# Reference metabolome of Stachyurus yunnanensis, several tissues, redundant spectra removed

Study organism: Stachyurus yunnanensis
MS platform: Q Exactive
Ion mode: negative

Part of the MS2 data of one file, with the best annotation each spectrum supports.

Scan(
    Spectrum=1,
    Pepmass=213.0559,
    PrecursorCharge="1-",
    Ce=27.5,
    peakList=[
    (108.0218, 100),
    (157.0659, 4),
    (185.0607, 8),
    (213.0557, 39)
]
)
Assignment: Likely formula C13H10O3 ([M-H]-, ion C13H9O3-).
Peak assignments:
- 108.0218 = C6H4O2-•
- 157.0659 = C11H9O- (loss of C2O2)
- 185.0607 = C12H9O2- (loss of CO)
- 213.0557 = C13H9O3- precursor

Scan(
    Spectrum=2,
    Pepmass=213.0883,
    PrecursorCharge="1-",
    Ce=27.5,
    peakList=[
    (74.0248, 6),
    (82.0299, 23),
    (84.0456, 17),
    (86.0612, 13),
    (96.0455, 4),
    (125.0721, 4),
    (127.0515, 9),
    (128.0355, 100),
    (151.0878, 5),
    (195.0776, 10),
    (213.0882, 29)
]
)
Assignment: Likely formula C9H14N2O4 ([M-H]-, ion C9H13N2O4-).
Chance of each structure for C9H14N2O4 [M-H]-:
- 0.13 NC(CCC(=O)NC1(C=O)CC1)C(=O)O (in silico)
- 0.03 C#CC(CO)NC(=O)CCC(N)C(=O)O (in silico)
- 0.84 none of these
Peak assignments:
- 74.0248 = C2H4NO2- (loss of C7H9NO2)
- 82.0299 = C4H4NO- (loss of C5H9NO3)
- 84.0456 = C4H6NO- (loss of C5H7NO3)
- 86.0612 = C4H8NO- (loss of C5H5NO3)
- 96.0455 = C5H6NO- (loss of C4H7NO3)
- 125.0721 = C6H9N2O- (loss of C3H4O3)
- 127.0515 = C5H7N2O2- (loss of C4H6O2)
- 128.0355 = C5H6NO3- (loss of C4H7NO)
- 151.0878 = C8H11N2O- (loss of CH2O3)
- 195.0776 = C9H11N2O3- (loss of H2O)
- 213.0882 = C9H13N2O4- precursor

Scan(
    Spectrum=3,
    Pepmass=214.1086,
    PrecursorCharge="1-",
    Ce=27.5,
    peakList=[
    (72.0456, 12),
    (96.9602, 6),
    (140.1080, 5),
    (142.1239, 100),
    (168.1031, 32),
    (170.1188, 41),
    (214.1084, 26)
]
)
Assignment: Ion formula C10H16NO4-; adduct and structure open.
Peak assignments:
- 72.0456 = C3H6NO- (loss of C7H10O3)
- 140.1080 = C8H14NO- (loss of C2H2O3)
- 142.1239 = C8H16NO- (loss of C2O3)
- 168.1031 = C9H14NO2- (loss of CH2O2)
- 170.1188 = C9H16NO2- (loss of CO2)
- 214.1084 = C10H16NO4- precursor

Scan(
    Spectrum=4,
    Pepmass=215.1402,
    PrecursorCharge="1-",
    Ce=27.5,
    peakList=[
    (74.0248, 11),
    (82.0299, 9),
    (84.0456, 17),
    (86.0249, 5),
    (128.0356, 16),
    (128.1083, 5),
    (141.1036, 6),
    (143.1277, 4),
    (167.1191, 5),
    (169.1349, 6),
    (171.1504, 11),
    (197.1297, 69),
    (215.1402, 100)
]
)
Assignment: Ion formula C10H19N2O3-; adduct and structure open. Likely class: Carboxylic acids and derivatives.
Peak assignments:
- 74.0248 = C2H4NO2- (loss of C8H15NO)
- 82.0299 = C4H4NO- (loss of C6H15NO2)
- 84.0456 = C4H6NO- (loss of C6H13NO2)
- 86.0249 = C3H4NO2- (loss of C7H15NO)
- 128.0356 = C5H6NO3- (loss of C5H13N)
- 128.1083 = C7H14NO- (loss of C3H5NO2)
- 141.1036 = C7H13N2O- (loss of C3H6O2)
- 167.1191 = C9H15N2O- (loss of CH4O2)
- 169.1349 = C9H17N2O- (loss of CH2O2)
- 171.1504 = C9H19N2O- (loss of CO2)
- 197.1297 = C10H17N2O2- (loss of H2O)
- 215.1402 = C10H19N2O3- precursor

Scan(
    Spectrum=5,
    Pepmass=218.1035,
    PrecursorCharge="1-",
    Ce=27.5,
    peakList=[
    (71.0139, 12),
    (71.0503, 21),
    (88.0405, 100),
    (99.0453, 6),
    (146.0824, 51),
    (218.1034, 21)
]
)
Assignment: pantothenic acid, C9H17NO5, [M-H]-, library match (level 2). SMILES CC(C)(CO)C(O)C(=O)NCCC(=O)O.
Peak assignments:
- 71.0139 = C3H3O2- (loss of C6H13NO3)
- 71.0503 = C4H7O- (loss of C5H9NO4)
- 88.0405 = C3H6NO2- (loss of C6H10O3)
- 99.0453 = C5H7O2- (loss of C4H9NO3)
- 146.0824 = C6H12NO3- (loss of C3H4O2)
- 218.1034 = C9H16NO5- precursor

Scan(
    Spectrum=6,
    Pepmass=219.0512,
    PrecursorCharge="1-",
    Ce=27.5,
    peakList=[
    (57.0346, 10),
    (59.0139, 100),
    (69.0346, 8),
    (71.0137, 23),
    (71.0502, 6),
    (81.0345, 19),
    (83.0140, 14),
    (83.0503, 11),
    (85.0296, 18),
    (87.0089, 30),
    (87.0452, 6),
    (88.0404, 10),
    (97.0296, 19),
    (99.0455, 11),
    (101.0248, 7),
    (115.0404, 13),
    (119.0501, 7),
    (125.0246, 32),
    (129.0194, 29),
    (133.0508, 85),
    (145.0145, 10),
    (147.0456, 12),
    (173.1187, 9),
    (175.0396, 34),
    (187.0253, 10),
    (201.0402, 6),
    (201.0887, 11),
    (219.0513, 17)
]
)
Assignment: Ion formula C8H11O7-; adduct and structure open.
Peak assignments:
- 57.0346 = C3H5O- (loss of C5H6O6)
- 59.0139 = C2H3O2- (loss of C6H8O5)
- 69.0346 = C4H5O- (loss of C4H6O6)
- 71.0137 = C3H3O2- (loss of C5H8O5)
- 71.0502 = C4H7O- (loss of C4H4O6)
- 81.0345 = C5H5O- (loss of C3H6O6)
- 83.0140 = C4H3O2- (loss of C4H8O5)
- 83.0503 = C5H7O- (loss of C3H4O6)
- 85.0296 = C4H5O2- (loss of C4H6O5)
- 87.0089 = C3H3O3- (loss of C5H8O4)
- 87.0452 = C4H7O2- (loss of C4H4O5)
- 97.0296 = C5H5O2- (loss of C3H6O5)
- 99.0455 = C5H7O2- (loss of C3H4O5)
- 101.0248 = C4H5O3- (loss of C4H6O4)
- 115.0404 = C5H7O3- (loss of C3H4O4)
- 125.0246 = C6H5O3- (loss of C2H6O4)
- 129.0194 = C5H5O4- (loss of C3H6O3)
- 133.0508 = C5H9O4- (loss of C3H2O3)
- 145.0145 = C5H5O5- (loss of C3H6O2)
- 187.0253 = C7H7O6- (loss of CH4O)
- 201.0402 = C8H9O6- (loss of H2O)
- 219.0513 = C8H11O7- precursor

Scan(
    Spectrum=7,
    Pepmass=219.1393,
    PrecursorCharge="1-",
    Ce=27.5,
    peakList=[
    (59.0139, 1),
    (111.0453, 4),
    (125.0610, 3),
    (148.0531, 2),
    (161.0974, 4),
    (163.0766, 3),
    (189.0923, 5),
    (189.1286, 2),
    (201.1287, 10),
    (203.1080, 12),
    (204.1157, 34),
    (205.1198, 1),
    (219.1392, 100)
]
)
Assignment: Ion formula C14H19O2-; adduct and structure open.
Peak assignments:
- 59.0139 = C2H3O2- (loss of C12H16)
- 111.0453 = C6H7O2- (loss of C8H12)
- 125.0610 = C7H9O2- (loss of C7H10)
- 161.0974 = C11H13O- (loss of C3H6O)
- 163.0766 = C10H11O2- (loss of C4H8)
- 189.0923 = C12H13O2- (loss of C2H6)
- 189.1286 = C13H17O- (loss of CH2O)
- 201.1287 = C14H17O- (loss of H2O)
- 203.1080 = C13H15O2- (loss of CH4)
- 204.1157 = C13H16O2-•
- 219.1392 = C14H19O2- precursor

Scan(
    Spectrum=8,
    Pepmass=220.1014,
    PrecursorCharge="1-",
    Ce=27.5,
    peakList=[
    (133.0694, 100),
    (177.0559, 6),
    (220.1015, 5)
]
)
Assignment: Likely formula C9H19NO3S ([M-H]-, ion C9H18NO3S-). Likely class: Carboxylic acids and derivatives.
Peak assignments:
- 133.0694 = C6H13OS- (loss of C3H5NO2)
- 220.1015 = C9H18NO3S- precursor
